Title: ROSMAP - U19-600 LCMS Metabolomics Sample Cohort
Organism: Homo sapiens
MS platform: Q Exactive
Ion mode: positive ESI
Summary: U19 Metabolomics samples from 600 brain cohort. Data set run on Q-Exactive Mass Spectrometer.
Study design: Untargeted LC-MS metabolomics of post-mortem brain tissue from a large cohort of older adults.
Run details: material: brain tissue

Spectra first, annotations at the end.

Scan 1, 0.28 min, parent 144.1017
58.0659:0.018 <C3H8N+ (C4H6O2 lost)>;62.0191:0.021;69.0341:0.049 <C4H5O+ (C3H9NO lost)>;
72.0814:0.026 <C4H10N+ (C3H4O2 lost)>;79.0217:0.019;84.9602:0.066;
85.0289:0.114 <C4H5O2+ (C3H9N lost)>;86.0605:0.050 <C4H8NO+ (C3H6O lost)>;87.0445:0.086 <C4H7O2+ (C3H7N lost)>;
97.0287:0.019;98.0968:0.066 <C6H12N+ (CH2O2 lost)>;99.0444:0.029 <C5H7O2+ (C2H7N lost)>;
100.0219:0.041;100.1124:0.065 <C6H14N+ (CO2 lost)>;104.0709:0.020 <C4H10NO2+ (C3H4 lost)>;
114.1153:0.031;121.9663:0.018;144.1018:1.000 <precursor>
Scan 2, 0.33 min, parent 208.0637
58.9957:0.153 <C2H3S+ (C5H11NO4 lost)>;79.0218:0.155 <C2H7OS+ (C5H7NO3 lost)>;85.0112:0.172 <C4H5S+ (C3H9NO4 lost)>;
86.0969:0.238 <C5H12N+ (C2H2O4S lost)>;86.9904:0.124 <C3H3OS+ (C4H11NO3 lost)>;100.0219:0.042 <C4H6NS+ (C3H8O4 lost)>;
102.0376:0.365 <C4H8NS+ (C3H6O4 lost)>;104.0709:0.384 <C4H10NO2+ (C3H4O2S lost)>;105.0008:0.170 <C3H5O2S+ (C4H9NO2 lost)>;
119.0163:0.170 <C4H7O2S+ (C3H7NO2 lost)>;131.0161:0.088 <C5H7O2S+ (C2H7NO2 lost)>;132.1020:0.105 <C6H14NO2+ (CO2S lost)>;
146.0269:0.051 <C5H8NO2S+ (C2H6O2 lost)>;148.0426:0.846 <C5H10NO2S+ (C2H4O2 lost)>;162.0582:1.000 <C6H12NO2S+ (CH2O2 lost)>;
163.0618:0.068;191.0369:0.053 <C7H11O4S+ (NH3 lost)>;208.0636:0.164 <precursor>
Scan 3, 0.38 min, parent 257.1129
82.0657:0.054 <C5H8N+ (C6H9NO5 lost)>;97.0287:0.017 <C5H5O2+ (C6H12N2O3 lost)>;104.1073:0.103 <C5H14NO+ (C6H3NO4 lost)>;
108.0446:0.185 <C6H6NO+ (C5H11NO4 lost)>;109.0480:0.019;125.0710:0.373 <C6H9N2O+ (C5H8O4 lost)>;
126.0743:0.025;126.0789:0.015;149.0232:0.050 <C8H5O3+ (C3H12N2O2 lost)>;
240.0863:0.353 <C11H14NO5+ (NH3 lost)>;241.0898:0.054;257.1129:1.000 <precursor>
Scan 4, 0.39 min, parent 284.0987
59.0499:0.125 <C3H7O+>;69.0342:0.050 <C4H5O+>;70.0658:0.667 <C4H8N+>;
85.0289:0.647 <C4H5O2+ (C6H9N5O3 lost)>;86.0969:0.094;91.0394:0.046 <C3H7O3+ (C7H7N5O2 lost)>;
97.0288:0.186 <C5H5O2+ (C5H9N5O3 lost)>;109.0286:0.067 <C6H5O2+ (C4H9N5O3 lost)>;116.0708:0.299 <C5H10NO2+ (C5H4N4O3 lost)>;
127.0390:0.239 <C6H7O3+ (C4H7N5O2 lost)>;141.1021:0.353 <C7H13N2O+ (C3HN3O4 lost)>;145.0494:0.366 <C6H9O4+ (C4H5N5O lost)>;
152.0566:1.000 <C5H6N5O+ (C5H8O4 lost)>;153.0406:0.050 <C5H5N4O2+ (C5H9NO3 lost)>;153.0599:0.052;
169.0970:0.323 <C8H13N2O2+ (C2HN3O3 lost)>;169.1332:0.070;187.1074:0.092
Scan 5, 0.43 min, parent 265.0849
56.0502:0.101 <C3H6N+>;86.0970:0.184 <C5H12N+ (C4H5NO5S lost)>;100.0219:0.158 <C4H6NS+ (C5H11NO5 lost)>;
102.0375:0.281 <C4H8NS+ (C5H9NO5 lost)>;102.0553:0.379 <C4H8NO2+ (C5H9NO3S lost)>;104.0709:0.212 <C4H10NO2+ (C5H7NO3S lost)>;
116.0167:0.145 <C4H6NOS+ (C5H11NO4 lost)>;162.0582:1.000 <C6H12NO2S+ (C3H5NO3 lost)>;162.0761:0.199 <C6H12NO4+ (C3H5NOS lost)>;
200.1281:0.457;201.1314:0.124;205.0641:0.281 <C7H13N2O3S+ (C2H4O2 lost)>;
218.1387:0.124;220.0636:0.182 <C8H14NO4S+ (CH3NO lost)>;228.1227:0.202;
246.1333:0.581;247.1369:0.120;265.0847:0.148 <precursor>
Scan 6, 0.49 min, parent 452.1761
57.0344:0.114 <C3H5O+>;69.0343:0.112 <C4H5O+>;73.0290:0.229 <C3H5O2+>;
85.0289:0.441 <C4H5O2+>;97.0288:0.378 <C5H5O2+>;109.0287:0.403 <C6H5O2+>;
115.0392:0.244 <C5H7O3+>;120.0811:0.097;127.0390:0.193 <C6H7O3+>;
133.0496:0.299 <C5H9O4+>;141.0545:1.000 <C7H9O3+>;142.0583:0.063;
145.0498:0.128 <C6H9O4+>;165.0548:0.058 <C9H9O3+>;177.0546:0.154 <C10H9O3+>;
207.0653:0.068 <C11H11O4+>;219.0651:0.073 <C12H11O4+>;237.0760:0.101 <C12H13O5+>
Scan 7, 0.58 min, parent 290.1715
60.0451:0.079 <C2H6NO+>;85.0289:0.106 <C4H5O2+>;86.0969:0.579 <C5H12N+>;
87.0558:0.075 <C3H7N2O+>;87.1002:0.040;129.0544:0.046 <C6H9O3+ (C6H15N3O2 lost)>;
143.1178:0.056 <C7H15N2O+ (C5H9NO4 lost)>;169.0860:0.051 <C9H13O3+ (C3H11N3O2 lost)>;173.1284:1.000 <C8H17N2O2+ (C4H7NO3 lost)>;
174.1315:0.113;177.0870:0.139 <C6H13N2O4+ (C6H11NO lost)>;188.9245:0.050;
201.1232:0.266 <C9H17N2O3+ (C3H7NO2 lost)>;231.0865:0.053;250.8799:0.199;
267.8826:0.077;268.8907:0.371
Scan 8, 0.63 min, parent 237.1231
120.0810:1.000 <C8H10N+ (C4H7NO3 lost)>;121.0841:0.123;154.9417:0.061;
171.9216:0.080;172.9518:0.056;185.9011:0.143;
187.9165:0.051;203.9117:0.069;213.9411:0.085;
215.9116:0.227;233.9218:0.062
Scan 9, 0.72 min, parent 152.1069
59.0499:0.172 <C3H7O+ (C6H7N lost)>;100.0247:0.056;102.0222:0.058;
111.0806:0.075 <C7H11O+ (C2H3N lost)>;111.9686:0.044;117.0700:0.298 <C9H9+ (H2O + NH3 lost)>;
128.0194:0.055;129.0196:0.068;130.0169:0.108;
134.0964:1.000 <C9H12N+ (H2O lost)>;135.0997:0.116
Scan 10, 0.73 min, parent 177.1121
55.9351:0.048;81.0704:0.072 <C6H9+ (C2H8O4 lost)>;88.9689:0.040;
95.0859:0.077 <C7H11+ (CH6O4 lost)>;97.0652:1.000 <C6H9O+ (C2H8O3 lost)>;98.0685:0.084;
123.0805:0.079 <C8H11O+ (3 H2O lost)>;128.9508:0.190;135.9453:0.076;
141.0909:0.654 <C8H13O2+ (2 H2O lost)>;142.0942:0.062;146.9612:0.062;
154.9415:0.042;172.9521:0.085
Scan 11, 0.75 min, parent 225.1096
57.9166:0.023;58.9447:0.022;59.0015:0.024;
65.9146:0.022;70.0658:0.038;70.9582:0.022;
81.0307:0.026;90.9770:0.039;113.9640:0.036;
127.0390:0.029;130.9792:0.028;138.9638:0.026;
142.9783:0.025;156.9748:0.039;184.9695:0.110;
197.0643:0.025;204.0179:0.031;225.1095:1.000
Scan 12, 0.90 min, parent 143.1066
55.0550:0.155 <C4H7+ (C4H8O2 lost)>;57.0706:0.133 <C4H9+ (C4H6O2 lost)>;69.0341:0.081 <C4H5O+ (C4H10O lost)>;
71.0497:1.000 <C4H7O+ (C4H8O lost)>;73.0654:0.152 <C4H9O+ (C4H6O lost)>;81.0704:0.051 <C6H9+ (C2H6O2 lost)>;
83.0496:0.104 <C5H7O+ (C3H8O lost)>;83.0860:0.131 <C6H11+ (C2H4O2 lost)>;84.9602:0.326;
85.0653:0.555 <C5H9O+ (C3H6O lost)>;97.1015:0.247 <C7H13+ (CH2O2 lost)>;102.9705:0.048;
107.0858:0.625 <C8H11+ (2 H2O lost)>;108.0891:0.070;114.1153:0.077;
120.0237:0.080;125.0961:0.423 <C8H13O+ (H2O lost)>;143.1066:0.161 <precursor>
Scan 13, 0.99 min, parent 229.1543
72.0814:0.231 <C4H10N+ (C7H11NO3 lost)>;84.0450:0.247 <C4H6NO+ (C7H15NO2 lost)>;84.9603:0.085;
85.0653:0.088 <C5H9O+ (C6H12N2O2 lost)>;86.0969:0.665 <C5H12N+ (C6H9NO3 lost)>;97.0651:0.189 <C6H9O+ (C5H12N2O2 lost)>;
107.0859:0.089 <C8H11+ (C3H10N2O3 lost)>;116.0708:1.000 <C5H10NO2+ (C6H11NO lost)>;118.0864:0.130 <C5H12NO2+ (C6H9NO lost)>;
132.0114:0.125;158.9619:0.080;167.1065:0.143 <C10H15O2+ (CH6N2O lost)>;
169.9299:0.089;183.1128:0.116 <C9H15N2O2+ (C2H6O lost)>;187.9167:0.130;
206.8904:0.089;211.9400:0.090;229.1544:0.084 <precursor>
Scan 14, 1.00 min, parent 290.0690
127.0390:0.056 <C6H7O3+ (C5H9NO3S lost)>;155.0160:0.063 <C7H7O2S+ (C4H9NO4 lost)>;155.0338:0.088 <C7H7O4+ (C4H9NO2S lost)>;
168.9953:0.175 <C7H5O3S+ (C4H11NO3 lost)>;183.0107:0.042 <C8H7O3S+ (C3H9NO3 lost)>;201.0214:1.000 <C8H9O4S+ (C3H7NO2 lost)>;
202.0250:0.092;250.8801:0.041;268.8907:0.107
Scan 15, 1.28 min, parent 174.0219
69.0705:0.048;86.0064:1.000 <C3H4NS+ (C3H4O3 lost)>;88.0398:0.150 <C3H6NO2+ (C3H2OS lost)>;
97.0079:0.075;97.0651:0.430;100.1125:0.068;
106.9922:0.154;111.0807:0.072;125.0027:0.205;
128.0165:0.890 <C5H6NOS+ (CH2O2 lost)>;129.0199:0.085;132.0114:0.444 <C4H6NO2S+ (C2H2O lost)>;
134.0448:0.079;139.0753:0.078;150.0141:0.058;
157.0860:0.048;158.0028:0.088;174.0218:0.549 <precursor>
Scan 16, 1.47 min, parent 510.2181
55.0186:0.045 <C3H3O+>;57.0343:0.061 <C3H5O+>;69.0342:0.051 <C4H5O+>;
73.0290:0.054 <C3H5O2+>;85.0289:0.125 <C4H5O2+>;97.0287:0.114 <C5H5O2+>;
115.0390:0.100 <C5H7O3+>;133.0497:0.058 <C5H9O4+>;172.1274:0.050;
181.0858:1.000 <C10H13O3+>;182.0894:0.131;199.0964:0.697 <C10H15O4+>;
200.1002:0.069;382.1245:0.047;439.2017:0.052
Scan 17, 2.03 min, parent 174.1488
69.0705:0.153 <C5H9+ (C4H11NO2 lost)>;93.0703:0.086 <C7H9+ (C2H11NO2 lost)>;97.1016:0.054 <C7H13+ (C2H7NO2 lost)>;
106.9922:0.136;121.1014:0.078 <C9H13+ (2 H2O + NH3 lost)>;125.0026:0.161;
139.1117:0.051 <C9H15O+ (H2O + NH3 lost)>;156.1382:1.000 <C9H18NO+ (H2O lost)>;157.1416:0.138;
158.0026:0.070;174.1488:0.464 <precursor>
Scan 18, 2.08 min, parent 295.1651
86.0969:0.051 <C5H12N+>;89.0602:0.062;119.0493:0.047 <C8H7O+ (C7H16N2O3 lost)>;
121.0650:0.052 <C8H9O+ (C7H14N2O3 lost)>;136.0756:1.000 <C8H10NO+ (C7H13NO3 lost)>;137.0788:0.116
Scan 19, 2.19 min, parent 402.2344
70.0659:0.139 <C4H8N+>;72.0814:0.851 <C4H10N+>;84.0450:0.092 <C4H6NO+>;
86.0969:0.252 <C5H12N+>;127.0502:0.237 <C5H7N2O2+>;132.1020:0.067 <C6H14NO2+>;
155.0449:0.379 <C6H7N2O3+>;169.0973:0.121 <C8H13N2O2+>;172.0715:1.000 <C6H10N3O3+>;
173.0750:0.072;207.0655:0.191 <C11H11O4+ (C6H21N5O2 lost)>;226.1186:0.237 <C10H16N3O3+ (C7H16N2O3 lost)>;
227.1220:0.062;231.1705:0.221 <C11H23N2O3+ (C6H9N3O3 lost)>;243.1455:0.140 <C10H19N4O3+ (C7H13NO3 lost)>;
271.1406:0.180 <C11H19N4O4+ (C6H13NO2 lost)>;339.2027:0.081 <C16H27N4O4+ (CH5NO2 lost)>;340.2063:0.062
Scan 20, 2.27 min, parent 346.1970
55.0550:0.057 <C4H7+>;70.0658:0.049 <C4H8N+>;72.0814:1.000 <C4H10N+>;
73.0848:0.047;86.0969:0.347 <C5H12N+>;132.1020:0.225 <C6H14NO2+>;
141.1020:0.052 <C7H13N2O+>;142.0862:0.047 <C7H12NO2+>;169.0972:0.241 <C8H13N2O2+ (C7H15NO4 lost)>;
183.1129:0.052 <C9H15N2O2+ (C6H13NO4 lost)>;185.0810:0.049 <C9H13O4+ (C6H15N3O2 lost)>;187.1075:0.421 <C8H15N2O3+ (C7H13NO3 lost)>;
188.1109:0.057;201.1233:0.367 <C9H17N2O3+ (C6H11NO3 lost)>;215.1027:0.315 <C9H15N2O4+ (C6H13NO2 lost)>;
216.1061:0.057;229.1183:0.077 <C10H17N2O4+ (C5H11NO2 lost)>;247.1287:0.222 <C10H19N2O5+ (C5H9NO lost)>

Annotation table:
1 (144.1017): Composition C7H14NO2+; not identified further.
2 (208.0637): Likely formula C7H13NO4S ([M+H]+, ion C7H14NO4S+).
Structure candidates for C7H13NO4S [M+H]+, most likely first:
CC(CC(=O)O)NC(CS)C(=O)O (in silico), p=18%
3-(2-amino-2-carboxyethyl)sulfanylbutanoic acid, CC(CC(=O)O)SCC(N)C(=O)O, p=7%
not listed, p=75%
3 (257.1129): Composition C11H17N2O5+; not identified further. (p = 0.99)
4 (284.0987): Likely formula C10H13N5O5 ([M+H]+, ion C10H14N5O5+). Class: Purine nucleosides. (p = 0.90).
Structure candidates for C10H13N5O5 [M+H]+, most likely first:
Guanosine, Nc1nc2c(ncn2C2OC(CO)C(O)C2O)c(=O)[nH]1, p=17%
Crotonoside, Nc1nc(O)nc2c1ncn2C1OC(CO)C(O)C1O, p=4%
not listed, p=79%
5 (265.0849): Likely formula C9H16N2O5S ([M+H]+, ion C9H17N2O5S+).
6 (452.1761): Likely formula C18H26O12 ([M+NH4]+, ion C18H30NO12+). Class: Organooxygen compounds.
Structure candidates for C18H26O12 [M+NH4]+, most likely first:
COc1cc(OC2OC(COC3OCC(O)C(O)C3O)C(O)C(O)C2O)ccc1O, p=30%
Capparoside a, COc1cc(O)ccc1OC1OC(COC2OCC(O)C(O)C2O)C(O)C(O)C1O, p=11%
not listed, p=59%
7 (290.1715): Likely formula C12H23N3O5 ([M+H]+, ion C12H24N3O5+). (p = 0.91)
8 (237.1231): Likely formula C12H16N2O3 ([M+H]+, ion C12H17N2O3+). (p = 0.96)
9 (152.1069): Likely formula C9H13NO ([M+H]+, ion C9H14NO+). (p = 0.91).
Structure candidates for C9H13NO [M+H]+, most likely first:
Cathine, CC(N)C(O)c1ccccc1, p=36%
not listed, p=64%
10 (177.1121): Likely formula C8H16O4 ([M+H]+, ion C8H17O4+).
Structure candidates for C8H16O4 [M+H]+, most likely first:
CC(O)C1(O)CCC(O)OC1C (in silico), p=18%
2,3-Dihydropyrenophorolic acid, CC(O)CCC(O)CCC(=O)O, p=4%
not listed, p=78%
11 (225.1096): No annotation.
12 (143.1066): Likely formula C8H14O2 ([M+H]+, ion C8H15O2+). (p = 0.89)
13 (229.1543): Likely formula C11H20N2O3 ([M+H]+, ion C11H21N2O3+). (p = 0.91).
Structure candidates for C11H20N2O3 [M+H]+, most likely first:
Leucylproline, CC(C)CC(N)C(=O)N1CCCC1C(=O)O, p=8%
H-Ile-Pro-OH, CCC(C)C(N)C(=O)N1CCCC1C(=O)O, p=4%
not listed, p=88%
14 (290.0690): Composition C11H16NO6S+; not identified further. (p = 0.99)
15 (174.0219): Composition C6H8NO3S+; not identified further.
Structure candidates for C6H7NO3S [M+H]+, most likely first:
CC(=O)C1=NC(C(=O)O)CS1 (in silico), p=15%
7-oxo-4-thia-1-azabicyclo[3.2.0]heptane-2-carboxylic acid, O=C(O)C1CSC2CC(=O)N21, p=7%
not listed, p=78%
16 (510.2181): Likely formula C21H32O13 ([M+NH4]+, ion C21H36NO13+).
17 (174.1488): Likely formula C9H19NO2 ([M+H]+, ion C9H20NO2+). (p = 0.89).
Structure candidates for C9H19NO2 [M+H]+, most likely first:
9-aminononanoic acid, NCCCCCCCCC(=O)O, p=18%
not listed, p=82%
18 (295.1651): [M+H]+ of C15H22N2O4: H-Tyr-Leu-OH, CC(C)CC(NC(=O)C(N)Cc1ccc(O)cc1)C(=O)O, or an isomer much like it. (p = 0.92).
Structure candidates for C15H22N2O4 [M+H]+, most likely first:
H-Tyr-Leu-OH, CC(C)CC(NC(=O)C(N)Cc1ccc(O)cc1)C(=O)O, p=34%
H-Tyr-Ile-OH, CCC(C)C(NC(=O)C(N)Cc1ccc(O)cc1)C(=O)O, p=9%
not listed, p=57%
19 (402.2344): Likely formula C17H31N5O6 ([M+H]+, ion C17H32N5O6+).
Structure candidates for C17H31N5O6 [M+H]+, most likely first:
CC(C)CC(NC(=O)C(NC(=O)C(CC(N)=O)NC(=O)CN)C(C)C)C(=O)O (in silico), p=9%
CCC(C)C(NC(=O)C(NC(=O)C(CC(N)=O)NC(=O)CN)C(C)C)C(=O)O (in silico), p=3%
not listed, p=88%
20 (346.1970): Likely formula C15H27N3O6 ([M+H]+, ion C15H28N3O6+). Class: Polypeptides.
Structure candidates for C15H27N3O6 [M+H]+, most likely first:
Val-Asp-Ile, CCC(C)C(NC(=O)C(CC(=O)O)NC(=O)C(N)C(C)C)C(=O)O, p=9%
Val-Asp-Leu, CC(C)CC(NC(=O)C(CC(=O)O)NC(=O)C(N)C(C)C)C(=O)O, p=7%
not listed, p=84%
